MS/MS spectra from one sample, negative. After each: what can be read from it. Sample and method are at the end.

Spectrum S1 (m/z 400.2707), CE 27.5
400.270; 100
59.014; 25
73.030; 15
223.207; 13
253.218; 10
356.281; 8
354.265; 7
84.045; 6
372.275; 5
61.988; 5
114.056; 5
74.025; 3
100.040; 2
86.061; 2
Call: Tentative composition C21H38NO6-.

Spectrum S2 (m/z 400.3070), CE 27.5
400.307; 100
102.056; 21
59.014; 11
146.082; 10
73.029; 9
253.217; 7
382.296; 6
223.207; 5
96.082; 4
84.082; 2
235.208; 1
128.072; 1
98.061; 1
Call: Fragments: 102.056 C4H8NO2-, 59.014 C2H3O2-. The ion is C22H42NO5-.

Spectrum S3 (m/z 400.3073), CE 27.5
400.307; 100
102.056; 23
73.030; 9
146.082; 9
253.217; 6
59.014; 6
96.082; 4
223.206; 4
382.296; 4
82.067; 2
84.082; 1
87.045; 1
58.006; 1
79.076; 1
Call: The ion is C22H42NO5-.

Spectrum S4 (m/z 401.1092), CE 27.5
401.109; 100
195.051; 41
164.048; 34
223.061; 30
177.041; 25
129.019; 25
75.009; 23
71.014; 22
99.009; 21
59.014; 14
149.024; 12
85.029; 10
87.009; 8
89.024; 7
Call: Peaks explained: 223.061 C11H11O5-, 195.051 C6H11O7-. The ion is C17H21O11-. Class: Organooxygen compounds.

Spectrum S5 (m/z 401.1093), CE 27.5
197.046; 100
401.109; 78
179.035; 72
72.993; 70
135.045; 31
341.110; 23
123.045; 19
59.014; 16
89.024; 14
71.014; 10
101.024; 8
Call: The ion is C17H21O11-.

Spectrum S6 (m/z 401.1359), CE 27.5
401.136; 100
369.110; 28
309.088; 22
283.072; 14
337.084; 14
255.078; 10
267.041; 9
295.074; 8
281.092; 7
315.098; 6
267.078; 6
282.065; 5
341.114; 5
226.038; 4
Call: The ion is C20H21N2O7-.

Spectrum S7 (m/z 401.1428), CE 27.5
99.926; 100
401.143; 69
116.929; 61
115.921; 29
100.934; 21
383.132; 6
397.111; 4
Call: No annotation.

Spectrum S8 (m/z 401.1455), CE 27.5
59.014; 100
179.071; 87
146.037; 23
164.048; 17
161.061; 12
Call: Assigned ions: 179.071 C10H11O3-, 161.061 C10H9O2-, 59.014 C2H3O2-. The ion is C18H25O10-. Class: Organooxygen compounds.

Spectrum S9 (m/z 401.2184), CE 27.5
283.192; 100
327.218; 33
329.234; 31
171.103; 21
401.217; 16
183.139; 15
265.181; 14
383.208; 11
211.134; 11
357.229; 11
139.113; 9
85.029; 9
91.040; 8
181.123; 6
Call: Main product ions: 329.234 C18H33O5-, 327.218 C18H31O5-, 283.192 C16H27O4-. C20H33O8-; most likely C20H34O8 as [M-H]-. No structure assigned.
Ranked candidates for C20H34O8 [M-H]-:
- 6% CCCCCCCCCCC(C(=O)O)C1(C(=O)OCC(O)CO)CCC(=O)O1
- 4% 2-(11,12-diformyloxytridecyl)-3-methylbutanedioic acid, CC(OC=O)C(CCCCCCCCCCC(C(=O)O)C(C)C(=O)O)OC=O
- 90% none of these

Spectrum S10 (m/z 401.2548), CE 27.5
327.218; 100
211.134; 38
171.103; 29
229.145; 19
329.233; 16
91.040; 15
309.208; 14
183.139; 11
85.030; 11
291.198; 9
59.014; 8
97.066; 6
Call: The ion is C21H37O7-. Class: Fatty Acyls.

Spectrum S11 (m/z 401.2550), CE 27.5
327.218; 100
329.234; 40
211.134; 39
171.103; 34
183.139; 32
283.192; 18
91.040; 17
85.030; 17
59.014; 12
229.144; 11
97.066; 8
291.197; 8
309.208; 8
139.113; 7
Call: The ion is C21H37O7-. Class: Fatty Acyls.

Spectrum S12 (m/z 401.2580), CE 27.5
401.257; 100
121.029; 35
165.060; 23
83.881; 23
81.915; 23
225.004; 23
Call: Not annotated.

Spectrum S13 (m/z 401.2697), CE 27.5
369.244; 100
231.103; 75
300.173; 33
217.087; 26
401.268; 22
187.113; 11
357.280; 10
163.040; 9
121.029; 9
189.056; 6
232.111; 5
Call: C25H37O4-; most likely C25H38O4 as [M-H]-. No structure assigned.

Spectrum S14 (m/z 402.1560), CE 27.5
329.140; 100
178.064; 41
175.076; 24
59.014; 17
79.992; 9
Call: Ion C21H24NO7-; neutral C21H25NO7, RDBE 10; structure open.

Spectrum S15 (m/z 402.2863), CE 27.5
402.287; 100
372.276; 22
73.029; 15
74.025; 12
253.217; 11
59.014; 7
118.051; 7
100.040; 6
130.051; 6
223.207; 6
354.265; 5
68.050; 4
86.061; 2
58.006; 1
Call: Main product ions: 372.276 C20H38NO5-, 73.029 C3H5O2-. The ion is C21H40NO6-.

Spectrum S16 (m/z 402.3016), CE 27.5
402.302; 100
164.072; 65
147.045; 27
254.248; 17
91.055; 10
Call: The ion is C25H40NO3-. Class: Carboxylic acids and derivatives.

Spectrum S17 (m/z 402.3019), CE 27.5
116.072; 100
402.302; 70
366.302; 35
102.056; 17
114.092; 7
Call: C25H40NO3-; most likely C25H41NO3 as [M-H]-. No structure assigned.

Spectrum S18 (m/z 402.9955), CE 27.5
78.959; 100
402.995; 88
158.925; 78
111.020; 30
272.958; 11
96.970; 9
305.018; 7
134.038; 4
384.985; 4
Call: [M-H]- of Uridine 5'-diphosphate (C9H14N2O12P2); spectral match. O=c1nc(O)ccn1C1OC(COP(=O)(O)OP(=O)(O)O)C(O)C1O. Compound class: Nucleosides, nucleotides, and analogues > Pyrimidine nucleotides.

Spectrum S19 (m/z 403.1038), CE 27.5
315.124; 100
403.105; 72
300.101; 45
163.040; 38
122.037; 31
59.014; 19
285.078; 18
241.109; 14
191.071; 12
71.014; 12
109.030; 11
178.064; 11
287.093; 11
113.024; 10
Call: C20H19O9-; most likely C20H20O9 as [M-H]-. No structure assigned.
Ranked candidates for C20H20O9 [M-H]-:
- 11% COc1cc(C2OC(c3ccc(O)c(OC)c3)C(C(=O)O)C2C(=O)O)ccc1O
- 89% none of these

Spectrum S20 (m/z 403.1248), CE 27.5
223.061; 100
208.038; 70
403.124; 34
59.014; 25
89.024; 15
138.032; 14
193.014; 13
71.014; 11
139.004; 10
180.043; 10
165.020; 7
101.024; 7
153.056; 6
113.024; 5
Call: Fragments: 223.061 C11H11O5-, 59.014 C2H3O2-. C17H23O11-; most likely C17H24O11 as [M-H]-. No structure assigned.
Ranked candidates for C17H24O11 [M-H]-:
- 20% COc1cc(C(=O)C(O)COC2OC(CO)C(O)C(O)C2O)cc(OC)c1O (in silico)
- 80% none of these

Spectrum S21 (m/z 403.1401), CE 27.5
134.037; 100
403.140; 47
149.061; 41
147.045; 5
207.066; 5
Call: Fragment formulas: 207.066 C11H11O4-, 149.061 C9H9O2-, 147.045 C9H7O2-. C21H23O8-; most likely C21H24O8 as [M-H]-. No structure assigned.
Ranked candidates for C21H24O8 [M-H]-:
- 15% COc1cc(C=CC(=O)CC(=O)C=CC2CC=C(O)C(OC(O)O)C2)ccc1O
- 85% none of these

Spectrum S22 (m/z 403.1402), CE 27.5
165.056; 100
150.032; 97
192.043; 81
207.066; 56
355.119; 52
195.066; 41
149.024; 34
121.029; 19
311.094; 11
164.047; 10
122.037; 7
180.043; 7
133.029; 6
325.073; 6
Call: The ion is C21H23O8-.

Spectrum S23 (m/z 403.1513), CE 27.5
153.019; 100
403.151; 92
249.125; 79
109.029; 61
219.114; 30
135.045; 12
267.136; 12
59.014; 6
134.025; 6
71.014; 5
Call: The ion is C20H23N2O7-. Class: Benzene and substituted derivatives.

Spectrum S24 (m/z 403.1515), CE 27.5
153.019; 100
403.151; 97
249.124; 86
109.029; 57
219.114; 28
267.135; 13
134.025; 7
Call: Assigned ions: 267.135 C13H19N2O4-, 249.124 C13H17N2O3-, 219.114 C12H15N2O2-, 153.019 C7H5O4-, 134.025 C7H4NO2-, 109.029 C6H5O2-. The ion is C20H23N2O7-. Class: Benzene and substituted derivatives.

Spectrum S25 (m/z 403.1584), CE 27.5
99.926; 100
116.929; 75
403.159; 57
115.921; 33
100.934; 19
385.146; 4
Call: Not annotated.

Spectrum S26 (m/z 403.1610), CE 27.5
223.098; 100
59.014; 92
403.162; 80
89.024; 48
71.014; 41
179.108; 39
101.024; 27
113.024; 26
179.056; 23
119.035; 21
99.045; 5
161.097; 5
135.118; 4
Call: Peaks explained: 223.098 C12H15O4-, 89.024 C3H5O3-, 59.014 C2H3O2-. The ion is C18H27O10-.

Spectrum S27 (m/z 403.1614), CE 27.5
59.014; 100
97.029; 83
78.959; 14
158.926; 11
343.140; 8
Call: The ion is C18H27O10-.

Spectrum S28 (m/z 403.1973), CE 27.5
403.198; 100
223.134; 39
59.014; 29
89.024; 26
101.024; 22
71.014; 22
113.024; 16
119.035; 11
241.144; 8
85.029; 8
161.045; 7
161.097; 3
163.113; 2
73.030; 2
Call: The ion is C19H31O9-.

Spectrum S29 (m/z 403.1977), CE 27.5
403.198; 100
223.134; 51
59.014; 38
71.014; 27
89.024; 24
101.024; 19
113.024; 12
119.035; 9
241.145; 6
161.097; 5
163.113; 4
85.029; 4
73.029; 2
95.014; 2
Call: C19H31O9-; most likely C19H32O9 as [M-H]-. No structure assigned.

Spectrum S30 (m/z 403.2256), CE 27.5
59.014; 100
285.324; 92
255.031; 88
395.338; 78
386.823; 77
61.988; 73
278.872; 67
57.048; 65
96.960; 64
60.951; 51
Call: No confident match or formula.

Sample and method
Organism listed for the study: Coptis chinensis
Acquired on: Q Exactive
Dataset: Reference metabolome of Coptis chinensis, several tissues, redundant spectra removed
